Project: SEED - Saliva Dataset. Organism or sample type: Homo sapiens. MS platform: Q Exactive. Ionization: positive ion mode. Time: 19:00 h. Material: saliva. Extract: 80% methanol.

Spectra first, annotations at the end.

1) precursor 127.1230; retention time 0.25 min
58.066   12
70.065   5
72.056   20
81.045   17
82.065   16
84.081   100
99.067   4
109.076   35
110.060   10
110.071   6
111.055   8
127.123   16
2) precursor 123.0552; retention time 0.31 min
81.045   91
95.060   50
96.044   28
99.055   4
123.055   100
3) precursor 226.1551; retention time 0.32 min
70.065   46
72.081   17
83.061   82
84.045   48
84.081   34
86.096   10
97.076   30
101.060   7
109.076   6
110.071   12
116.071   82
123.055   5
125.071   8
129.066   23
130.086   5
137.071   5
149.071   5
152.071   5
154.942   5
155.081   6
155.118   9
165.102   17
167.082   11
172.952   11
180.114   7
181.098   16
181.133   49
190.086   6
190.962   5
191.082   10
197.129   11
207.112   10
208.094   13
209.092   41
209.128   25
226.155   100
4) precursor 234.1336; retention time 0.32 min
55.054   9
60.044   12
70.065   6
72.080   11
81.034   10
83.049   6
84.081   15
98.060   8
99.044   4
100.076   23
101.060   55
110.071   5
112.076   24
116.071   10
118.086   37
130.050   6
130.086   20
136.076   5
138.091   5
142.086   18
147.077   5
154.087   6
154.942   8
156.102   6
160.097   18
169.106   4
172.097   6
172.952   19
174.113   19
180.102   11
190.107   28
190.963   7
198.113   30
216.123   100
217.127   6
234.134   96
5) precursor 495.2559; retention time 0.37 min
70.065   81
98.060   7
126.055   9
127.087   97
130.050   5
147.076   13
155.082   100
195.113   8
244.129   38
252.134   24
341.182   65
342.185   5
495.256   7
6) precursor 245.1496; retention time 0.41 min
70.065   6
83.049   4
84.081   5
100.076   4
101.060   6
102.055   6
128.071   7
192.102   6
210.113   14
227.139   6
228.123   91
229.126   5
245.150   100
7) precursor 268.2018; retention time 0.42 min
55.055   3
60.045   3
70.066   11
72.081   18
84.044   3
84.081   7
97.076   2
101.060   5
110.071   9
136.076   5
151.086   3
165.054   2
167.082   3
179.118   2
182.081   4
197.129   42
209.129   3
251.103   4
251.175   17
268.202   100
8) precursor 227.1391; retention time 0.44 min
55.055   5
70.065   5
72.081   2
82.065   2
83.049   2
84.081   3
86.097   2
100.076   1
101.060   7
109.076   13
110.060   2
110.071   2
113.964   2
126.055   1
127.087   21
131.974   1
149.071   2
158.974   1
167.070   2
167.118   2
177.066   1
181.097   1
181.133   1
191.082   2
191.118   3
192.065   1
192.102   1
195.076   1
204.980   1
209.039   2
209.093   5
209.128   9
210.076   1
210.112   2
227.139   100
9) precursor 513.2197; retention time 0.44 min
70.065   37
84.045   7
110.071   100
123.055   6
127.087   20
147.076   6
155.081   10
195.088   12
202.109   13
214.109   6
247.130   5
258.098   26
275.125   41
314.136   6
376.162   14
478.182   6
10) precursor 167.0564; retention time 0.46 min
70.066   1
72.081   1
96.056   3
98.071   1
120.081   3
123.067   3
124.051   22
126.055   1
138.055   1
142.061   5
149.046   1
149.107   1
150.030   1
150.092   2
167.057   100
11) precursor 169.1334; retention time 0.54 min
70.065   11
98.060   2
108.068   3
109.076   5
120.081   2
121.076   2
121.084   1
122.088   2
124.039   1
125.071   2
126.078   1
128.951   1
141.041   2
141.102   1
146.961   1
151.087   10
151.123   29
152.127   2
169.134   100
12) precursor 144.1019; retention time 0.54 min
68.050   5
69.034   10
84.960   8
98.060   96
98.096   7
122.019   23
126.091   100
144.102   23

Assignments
1 (127.1230): Composition C7H15N2+; not identified further.
Peak assignments: m/z 127.123 C7H15N2+ precursor; m/z 84.081 C5H10N+; m/z 82.065 C5H8N+; m/z 70.065 C4H8N+; m/z 58.066 C3H8N+
2 (123.0552): Composition C6H7N2O+; not identified further. Likely class: Azoles.
Peak assignments: m/z 123.055 C6H7N2O+ precursor; m/z 96.044 C5H6NO+; m/z 95.060 C5H7N2+; m/z 81.045 C4H5N2+
3 (226.1551): Tentative composition C11H20N3O2+.
Peak assignments: m/z 226.155 C11H20N3O2+ precursor; m/z 209.128 C11H17N2O2+; m/z 197.129 C10H17N2O2+; m/z 181.133 C10H17N2O+; m/z 181.098 C9H13N2O2+; m/z 167.082 C8H11N2O2+; m/z 165.102 C9H13N2O+; m/z 155.118 C8H15N2O+; m/z 155.081 C7H11N2O2+; m/z 152.071 C8H10NO2+; m/z 149.071 C8H9N2O+; m/z 137.071 C7H9N2O+; m/z 130.086 C6H12NO2+; m/z 129.066 C5H9N2O2+; m/z 125.071 C6H9N2O+; m/z 123.055 C6H7N2O+; m/z 116.071 C5H10NO2+; m/z 110.071 C5H8N3+; m/z 109.076 C6H9N2+; m/z 101.060 C5H9O2+; m/z 97.076 C5H9N2+; m/z 86.096 C5H12N+; m/z 84.081 C5H10N+; m/z 84.045 C4H6NO+; m/z 83.061 C4H7N2+; m/z 72.081 C4H10N+; m/z 70.065 C4H8N+
4 (234.1336): Ion C10H20NO5+, likely [M+H]+ of C10H19NO5; structure open.
Peak assignments: m/z 234.134 C10H20NO5+ precursor; m/z 216.123 C10H18NO4+; m/z 198.113 C10H16NO3+; m/z 190.107 C8H16NO4+; m/z 180.102 C10H14NO2+; m/z 174.113 C8H16NO3+; m/z 172.097 C8H14NO3+; m/z 160.097 C7H14NO3+; m/z 156.102 C8H14NO2+; m/z 154.087 C8H12NO2+; m/z 142.086 C7H12NO2+; m/z 138.091 C8H12NO+; m/z 136.076 C8H10NO+; m/z 130.086 C6H12NO2+; m/z 130.050 C5H8NO3+; m/z 118.086 C5H12NO2+; m/z 116.071 C5H10NO2+; m/z 112.076 C6H10NO+; m/z 101.060 C5H9O2+; m/z 100.076 C5H10NO+; m/z 99.044 C5H7O2+; m/z 98.060 C5H8NO+; m/z 84.081 C5H10N+; m/z 83.049 C5H7O+; m/z 81.034 C5H5O+; m/z 72.080 C4H10N+; m/z 70.065 C4H8N+; m/z 60.044 C2H6NO+; m/z 55.054 C4H7+
5 (495.2559): Ion C22H35N6O7+, likely [M+H]+ of C22H34N6O7; structure open. Likely class: Polypeptides.
Peak assignments: m/z 495.256 C22H35N6O7+ precursor; m/z 341.182 C15H25N4O5+; m/z 252.134 C12H18N3O3+; m/z 244.129 C10H18N3O4+; m/z 195.113 C10H15N2O2+; m/z 155.082 C7H11N2O2+; m/z 147.076 C5H11N2O3+; m/z 130.050 C5H8NO3+; m/z 127.087 C6H11N2O+; m/z 126.055 C6H8NO2+; m/z 98.060 C5H8NO+; m/z 70.065 C4H8N+
Ranked candidates for C22H34N6O7 [M+H]+: NCC(=O)N1CCCC1C(=O)N1CCCC1C(=O)N1CCCC1C(=O)NC(CCC(N)=O)C(=O)O (in silico) (0.23); not listed (0.77)
6 (245.1496): Composition C11H21N2O4+; not identified further.
Peak assignments: m/z 245.150 C11H21N2O4+ precursor; m/z 228.123 C11H18NO4+; m/z 227.139 C11H19N2O3+; m/z 210.113 C11H16NO3+; m/z 192.102 C11H14NO2+; m/z 128.071 C6H10NO2+; m/z 102.055 C4H8NO2+; m/z 101.060 C5H9O2+; m/z 100.076 C5H10NO+; m/z 84.081 C5H10N+; m/z 83.049 C5H7O+; m/z 70.065 C4H8N+
7 (268.2018): Tentative composition C14H26N3O2+.
Peak assignments: m/z 268.202 C14H26N3O2+ precursor; m/z 251.175 C14H23N2O2+; m/z 209.129 C11H17N2O2+; m/z 197.129 C10H17N2O2+; m/z 179.118 C10H15N2O+; m/z 167.082 C8H11N2O2+; m/z 151.086 C8H11N2O+; m/z 136.076 C8H10NO+; m/z 110.071 C5H8N3+; m/z 101.060 C5H9O2+; m/z 97.076 C5H9N2+; m/z 84.081 C5H10N+; m/z 84.044 C4H6NO+; m/z 72.081 C4H10N+; m/z 70.066 C4H8N+; m/z 60.045 C2H6NO+; m/z 55.055 C4H7+
8 (227.1391): Composition C11H19N2O3+; not identified further.
Peak assignments: m/z 227.139 C11H19N2O3+ precursor; m/z 210.112 C11H16NO3+; m/z 209.128 C11H17N2O2+; m/z 192.102 C11H14NO2+; m/z 191.118 C11H15N2O+; m/z 181.133 C10H17N2O+; m/z 181.097 C9H13N2O2+; m/z 167.118 C9H15N2O+; m/z 167.070 C9H11O3+; m/z 149.071 C8H9N2O+; m/z 127.087 C6H11N2O+; m/z 126.055 C6H8NO2+; m/z 110.060 C6H8NO+; m/z 109.076 C6H9N2+; m/z 101.060 C5H9O2+; m/z 100.076 C5H10NO+; m/z 86.097 C5H12N+; m/z 84.081 C5H10N+; m/z 83.049 C5H7O+; m/z 82.065 C5H8N+; m/z 72.081 C4H10N+; m/z 70.065 C4H8N+; m/z 55.055 C4H7+
9 (513.2197): Ion C23H29N8O6+, likely [M+H]+ of C23H28N8O6; structure open. Likely class: Polypeptides.
Peak assignments: m/z 478.182 C23H24N7O5+; m/z 376.162 C17H22N5O5+; m/z 314.136 C14H16N7O2+; m/z 275.125 C12H15N6O2+; m/z 258.098 C12H12N5O2+; m/z 247.130 C11H15N6O+; m/z 214.109 C11H12N5+; m/z 202.109 C10H12N5+; m/z 195.088 C8H11N4O2+; m/z 155.081 C7H11N2O2+; m/z 147.076 C5H11N2O3+; m/z 127.087 C6H11N2O+; m/z 123.055 C6H7N2O+; m/z 110.071 C5H8N3+; m/z 84.045 C4H6NO+; m/z 70.065 C4H8N+
Ranked candidates for C23H28N8O6 [M+H]+: NC(Cc1cnc[nH]1)C(=O)NC(Cc1cnc[nH]1)C(=O)NCC(=O)NC(Cc1ccc(O)cc1)C(=O)O (in silico) (0.20); not listed (0.80)
10 (167.0564): Ion C6H7N4O2+, likely [M+H]+ of C6H6N4O2; structure open. Likely class: Imidazopyrimidines.
Peak assignments: m/z 167.057 C6H7N4O2+ precursor; m/z 150.030 C6H4N3O2+; m/z 149.046 C6H5N4O+; m/z 124.051 C5H6N3O+; m/z 123.067 C5H7N4+; m/z 96.056 C4H6N3+
11 (169.1334): Composition C9H17N2O+; not identified further.
Peak assignments: m/z 169.134 C9H17N2O+ precursor; m/z 151.123 C9H15N2+; m/z 141.102 C7H13N2O+; m/z 125.071 C6H9N2O+; m/z 121.076 C7H9N2+; m/z 120.081 C8H10N+; m/z 109.076 C6H9N2+; m/z 98.060 C5H8NO+; m/z 70.065 C4H8N+
12 (144.1019): Composition C7H14NO2+; not identified further.
Peak assignments: m/z 144.102 C7H14NO2+ precursor; m/z 126.091 C7H12NO+; m/z 98.096 C6H12N+; m/z 98.060 C5H8NO+; m/z 69.034 C4H5O+; m/z 68.050 C4H6N+
